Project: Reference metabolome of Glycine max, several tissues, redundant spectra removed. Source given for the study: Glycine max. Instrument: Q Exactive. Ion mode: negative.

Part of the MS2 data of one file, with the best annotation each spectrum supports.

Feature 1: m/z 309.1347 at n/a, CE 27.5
59.014[100.0] = C2H3O2-,161.134[8.4] = C12H17-,205.124[30.8] = C13H17O2-
Identity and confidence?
Likely formula C16H22O6 ([M-H]-, ion C16H21O6-). Estimated probability 0.99.

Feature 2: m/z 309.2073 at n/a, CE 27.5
57.034[18.4] = C3H5O-,59.014[27.6] = C2H3O2-,61.988[3.2],83.050[13.2] = C5H7O-,97.029[9.3] = C5H5O2-,97.065[3.9] = C6H9O-,99.081[46.2] = C6H11O-,121.103[3.7] = C9H13-,125.097[4.7] = C8H13O-,141.128[3.8] = C9H17O-,163.113[3.3] = C11H15O-,171.103[5.0] = C9H15O3-,183.139[5.2] = C11H19O2-,185.118[41.2] = C10H17O3-,195.103[4.9] = C11H15O3-,195.139[5.2] = C12H19O2-,209.119[72.9] = C12H17O3-,221.155[5.7] = C14H21O2- (loss of C4H8O2),291.197[36.8] = C18H27O3- (loss of H2O),309.207[100.0] = precursor
What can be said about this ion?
Composition C18H29O4-; not identified further. Estimated probability 1.00.

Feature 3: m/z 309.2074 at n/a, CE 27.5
57.035[16.7] = C3H5O-,59.014[25.1] = C2H3O2-,61.988[10.3],71.050[31.2] = C4H7O-,97.066[16.6] = C6H9O-,99.009[24.4] = C4H3O3-,99.082[6.6] = C6H11O-,111.082[30.3] = C7H11O-,137.097[37.1] = C9H13O-,171.103[93.5] = C9H15O3-,185.118[10.2] = C10H17O3-,197.118[84.0] = C11H17O3-,209.155[56.2] = C13H21O2-,211.134[6.5] = C12H19O3- (loss of C6H10O),221.153[5.8] = C14H21O2- (loss of C4H8O2),223.170[7.8] = C14H23O2- (loss of C4H6O2),225.150[7.9] = C13H21O3- (loss of C5H8O),233.155[7.5] = C15H21O2- (loss of C3H8O2),251.165[45.1] = C15H23O3- (loss of C3H6O),273.210[5.7],291.197[100.0] = C18H27O3- (loss of H2O),309.207[93.5] = precursor
Annotation?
Composition C18H29O4-; not identified further. Estimated probability 1.00.

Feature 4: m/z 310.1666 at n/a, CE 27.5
59.014[4.1] = C2H3O2-,71.014[11.3] = C3H3O2-,88.040[100.0] = C3H6NO2-,114.020[5.2] = C4H4NO3-,115.004[17.4] = C4H3O4-,132.030[83.2] = C4H6NO4-,195.138[4.4] = C12H19O2-,310.167[21.4] = precursor
What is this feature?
Likely formula C16H25NO5 ([M-H]-, ion C16H24NO5-). Estimated probability 0.98.

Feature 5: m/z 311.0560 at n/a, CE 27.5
132.022[7.1],195.045[4.2],211.040[9.7] = C13H7O3-,223.040[4.1],239.035[15.3],240.043[5.7],267.030[15.6],268.038[100.0] = C15H8O5-•,311.056[17.2] = precursor
Best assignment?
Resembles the [M-H]- spectrum of 6-hydroxy-2-[(4-hydroxy-3-methoxyphenyl)methylidene]-1-benzofuran-3-one (COc1cc(C=C2Oc3cc(O)ccc3C2=O)ccc1O, m/z 283.0612); the precursor differs by +CO. Ion C17H11O6-, neutral C17H12O6. The formula is firmer than the structure.

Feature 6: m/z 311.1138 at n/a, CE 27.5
59.014[100.0] = C2H3O2-,71.014[9.4] = C3H3O2-,73.029[4.3] = C3H5O2-,85.030[5.2] = C4H5O2-,101.024[8.0] = C4H5O3-,161.046[4.2],269.103[5.0]
Which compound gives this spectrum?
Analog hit: Salidroside | OCC1OC(OCCc2ccc(O)cc2)C(O)C(O)C1O | [M-H]- | delta +12.0000 | +C. So [M-H]- of C15H20O7. The formula is firmer than the structure.

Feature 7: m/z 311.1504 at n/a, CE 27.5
59.014[100.0] = C2H3O2-,88.040[6.8],167.119[9.7],207.139[36.4] = C13H19O2-,239.140[10.1],251.130[5.3],273.128[12.3]
Identity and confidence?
Likely formula C16H24O6 ([M-H]-, ion C16H23O6-). Estimated probability 0.95.

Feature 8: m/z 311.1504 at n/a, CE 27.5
59.014[100.0] = C2H3O2-,207.139[42.1] = C13H19O2-
What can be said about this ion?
Likely formula C16H24O6 ([M-H]-, ion C16H23O6-). Estimated probability 0.97.

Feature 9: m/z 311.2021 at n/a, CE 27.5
59.014[13.6] = C2H3O2-,135.082[100.0] = C9H11O-,163.113[39.8] = C11H15O-,183.012[18.6],205.160[4.4] = C14H21O-,251.202[22.0],311.202[42.6] = precursor
Identity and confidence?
Likely formula C21H28O2 ([M-H]-, ion C21H27O2-). Estimated probability 0.96.

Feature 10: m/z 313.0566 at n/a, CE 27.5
55.019[4.0] = C3H3O-,57.035[20.9] = C3H5O-,59.014[11.5] = C2H3O2-,71.014[4.6] = C3H3O2-,83.014[4.4] = C4H3O2-,85.030[100.0] = C4H5O2-,111.009[4.0] = C5H3O3-,121.029[8.8] = C7H5O2-,129.019[7.4] = C5H5O4-,147.030[12.4] = C5H7O5-,166.933[9.5],191.020[12.3] = C6H7O7-
Annotation?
Likely formula C13H14O9 ([M-H]-, ion C13H13O9-). Class: Organooxygen compounds. Estimated probability 0.99.
Chance of each structure for C13H14O9 [M-H]-: 2-benzoyloxy-3,4,5-trihydroxyhexanedioic acid, O=C(OC(C(=O)O)C(O)C(O)C(O)C(=O)O)c1ccccc1 0.46 | something else 0.54

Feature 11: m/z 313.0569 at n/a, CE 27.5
57.035[18.6] = C3H5O-,59.014[9.5] = C2H3O2-,85.030[100.0] = C4H5O2-,121.030[7.1] = C7H5O2-,129.019[5.8] = C5H5O4-,147.030[10.9] = C5H7O5-,191.020[12.1] = C6H7O7-
What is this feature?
Likely formula C13H14O9 ([M-H]-, ion C13H13O9-). Estimated probability 0.99.
Chance of each structure for C13H14O9 [M-H]-: 2-benzoyloxy-3,4,5-trihydroxyhexanedioic acid, O=C(OC(C(=O)O)C(O)C(O)C(O)C(=O)O)c1ccccc1 0.46 | something else 0.54

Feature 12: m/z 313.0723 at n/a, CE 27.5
121.030[100.0] = C7H5O2-,181.066[5.2] = C13H9O-,225.056[5.4] = C14H9O3- (loss of C3H4O3),313.072[14.7] = precursor
What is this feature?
Likely formula C17H14O6 ([M-H]-, ion C17H13O6-). Estimated probability 0.98.

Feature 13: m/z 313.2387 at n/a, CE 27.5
59.014[9.5],92.124[2.5],125.097[7.5] = C8H13O-,127.113[11.2] = C8H15O-,155.108[5.2] = C9H15O2-,171.102[10.7] = C9H15O3-,201.113[55.2] = C10H17O4-,277.217[7.8] = C18H29O2- (loss of 2 H2O),295.228[4.3] = C18H31O3- (loss of H2O),313.239[100.0] = precursor
What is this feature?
Tentative: FA 18:1;O2 (C18H34O4, [M-H]-).

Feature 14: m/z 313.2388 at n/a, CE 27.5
58.006[4.6],59.014[2.1],99.081[26.7] = C6H11O-,127.076[4.0] = C7H11O2-,129.092[24.5] = C7H13O2-,183.139[46.2] = C11H19O2-,195.140[4.2] = C12H19O2-,277.217[5.2] = C18H29O2- (loss of 2 H2O),295.228[9.8] = C18H31O3- (loss of H2O),313.239[100.0] = precursor
What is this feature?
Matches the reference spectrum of FA 18:1;O2: C18H34O4, ion [M-H]-.

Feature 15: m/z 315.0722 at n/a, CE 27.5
61.988[5.6],108.022[100.0] = C6H4O2-•,109.030[22.8] = C6H5O2-,152.012[52.0] = C7H4O4-•,153.019[15.6] = C7H5O4-,315.072[48.3] = precursor
Best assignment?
Likely formula C13H16O9 ([M-H]-, ion C13H15O9-). Estimated probability 1.00.
Chance of each structure for C13H16O9 [M-H]-: gentisic acid 5-O-beta-glucoside, O=C(O)c1cc(OC2OC(CO)C(O)C(O)C2O)ccc1O 0.15 | Protocatechuic acid 4-O-beta-glucoside, O=C(O)c1ccc(OC2OC(CO)C(O)C(O)C2O)c(O)c1 0.04 | 2,3-dihydroxybenzoic acid 3-O-glucoside, O=C(O)c1cccc(OC2OC(CO)C(O)C(O)C2O)c1O 0.03 | 2,5-dihydroxybenzoic acid 2-O-glucoside, O=C(O)c1cc(O)ccc1OC1OC(CO)C(O)C(O)C1O 0.03 | something else 0.75

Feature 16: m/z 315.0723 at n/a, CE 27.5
108.022[100.0] = C6H4O2-•,109.029[28.8] = C6H5O2-,152.011[53.4] = C7H4O4-•,153.019[15.1] = C7H5O4-,315.073[49.5] = precursor
Annotation?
Likely formula C13H16O9 ([M-H]-, ion C13H15O9-). Class: Organooxygen compounds. Estimated probability 1.00.
Chance of each structure for C13H16O9 [M-H]-: gentisic acid 5-O-beta-glucoside, O=C(O)c1cc(OC2OC(CO)C(O)C(O)C2O)ccc1O 0.15 | Protocatechuic acid 4-O-beta-glucoside, O=C(O)c1ccc(OC2OC(CO)C(O)C(O)C2O)c(O)c1 0.04 | 2,3-dihydroxybenzoic acid 3-O-glucoside, O=C(O)c1cccc(OC2OC(CO)C(O)C(O)C2O)c1O 0.03 | 2,5-dihydroxybenzoic acid 2-O-glucoside, O=C(O)c1cc(O)ccc1OC1OC(CO)C(O)C(O)C1O 0.03 | something else 0.75

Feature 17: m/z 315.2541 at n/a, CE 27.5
58.006[1.1],125.097[1.2],127.113[4.7] = C8H15O-,141.129[6.6] = C9H17O-,143.108[1.6],155.108[1.2] = C9H15O2-,157.123[0.5],171.103[3.6] = C9H15O3-,171.139[1.6] = C10H19O2-,201.113[1.6] = C10H17O4-,255.233[1.5],279.234[2.0],295.229[1.0],297.244[11.6] = C18H33O3- (loss of H2O),297.277[0.6],313.239[6.1],315.254[100.0] = precursor
Best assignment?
[M-H]- of 9,10-Dihydroxystearic acid (C18H36O4); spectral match. CCCCCCCCC(O)C(O)CCCCCCCC(=O)O Branching and double-bond position are not determined by this spectrum.

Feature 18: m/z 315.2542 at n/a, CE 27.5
68.096[0.7],91.022[1.7],93.019[0.8],125.097[0.8],127.112[3.1] = C8H15O-,132.947[0.7],134.985[0.8],141.128[5.7] = C9H17O-,143.108[0.9],155.108[1.1] = C9H15O2-,171.103[5.0] = C9H15O3-,171.139[1.3] = C10H19O2-,255.234[3.0],279.233[1.3] = C18H31O2- (loss of 2 H2O),297.244[8.5] = C18H33O3- (loss of H2O),313.239[10.7],315.254[100.0] = precursor
What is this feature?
Tentative: 9,10-Dihydroxystearic acid (C18H36O4, [M-H]-), CCCCCCCCC(O)C(O)CCCCCCCC(=O)O, or a close isomer. Chain, branch and double-bond positions are not determined.

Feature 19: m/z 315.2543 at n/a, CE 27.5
58.006[0.7],59.014[5.4] = C2H3O2-,85.066[0.9] = C5H9O-,127.113[3.5] = C8H15O-,141.129[2.3] = C9H17O-,152.906[0.5],157.124[1.0] = C9H17O2-,169.123[1.0] = C10H17O2-,174.992[0.6],185.119[2.8] = C10H17O3-,215.129[0.9] = C11H19O4-,217.003[2.6],255.233[7.9] = C16H31O2- (loss of C2H4O2),279.232[2.8] = C18H31O2- (loss of 2 H2O),295.230[1.0],297.244[11.0] = C18H33O3- (loss of H2O),313.239[9.0],315.254[100.0] = precursor
Annotation?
Composition C18H35O4-; not identified further. Estimated probability 1.00.

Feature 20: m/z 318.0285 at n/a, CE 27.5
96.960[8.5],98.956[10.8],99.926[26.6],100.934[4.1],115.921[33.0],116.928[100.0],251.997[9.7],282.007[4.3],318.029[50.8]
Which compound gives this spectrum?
Unknown.

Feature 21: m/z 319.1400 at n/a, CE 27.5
59.014[54.8] = C2H3O2-,71.014[24.2] = C3H3O2-,72.993[2.9] = C2HO3-,83.014[3.4] = C4H3O2-,85.030[9.8] = C4H5O2-,89.024[20.5] = C3H5O3-,101.024[13.3] = C4H5O3-,111.082[27.6] = C7H11O-,113.025[7.3] = C5H5O3-,119.035[6.7] = C4H7O4-,136.077[7.5],138.056[4.9],139.077[6.6] = C8H11O2-,157.087[71.5] = C8H13O3-,319.140[100.0] = precursor
Which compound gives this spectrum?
Likely formula C14H24O8 ([M-H]-, ion C14H23O8-). Estimated probability 0.99.
Chance of each structure for C14H24O8 [M-H]-: O=C(O)C(OC1OC(CO)C(O)C(O)C1O)C1CCCCC1 (in silico) 0.09 | C=CCCCCC(OC1OC(CO)C(O)C(O)C1O)C(=O)O (in silico) 0.03 | something else 0.88

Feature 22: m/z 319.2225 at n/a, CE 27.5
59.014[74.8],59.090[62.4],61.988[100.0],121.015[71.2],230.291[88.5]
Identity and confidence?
Unassigned.

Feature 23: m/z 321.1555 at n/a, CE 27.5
59.014[57.9] = C2H3O2-,71.014[23.7] = C3H3O2-,85.029[5.4] = C4H5O2-,89.024[21.6] = C3H5O3-,101.024[14.6] = C4H5O3-,113.024[8.4] = C5H5O3-,113.097[40.1] = C7H13O-,119.035[7.3] = C4H7O4-,141.093[6.9] = C8H13O2-,159.103[73.1] = C8H15O3-,321.156[100.0] = precursor
What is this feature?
Likely formula C14H26O8 ([M-H]-, ion C14H25O8-). Estimated probability 0.99.
Chance of each structure for C14H26O8 [M-H]-: CCCCCCC(OC1OC(CO)C(O)C(O)C1O)C(=O)O (in silico) 0.16 | something else 0.84

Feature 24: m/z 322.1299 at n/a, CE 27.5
71.014[5.5] = C3H3O2-,88.040[41.6] = C3H6NO2-,115.004[14.9] = C4H3O4-,132.030[100.0] = C4H6NO4-
Identity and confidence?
Best ion formula, uncertain: C16H20NO6-. Estimated probability 0.86.

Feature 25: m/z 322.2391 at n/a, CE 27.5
59.014[4.9] = C2H3O2-,123.045[9.1] = C7H7O2-,165.092[10.1] = C10H13O2-,165.129[5.2] = C11H17O-,304.228[68.8] = C19H30NO2- (loss of H2O),305.212[32.3] = C19H29O3- (loss of NH3),322.239[100.0] = precursor
Which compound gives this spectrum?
Likely formula C19H33NO3 ([M-H]-, ion C19H32NO3-). Estimated probability 0.94.
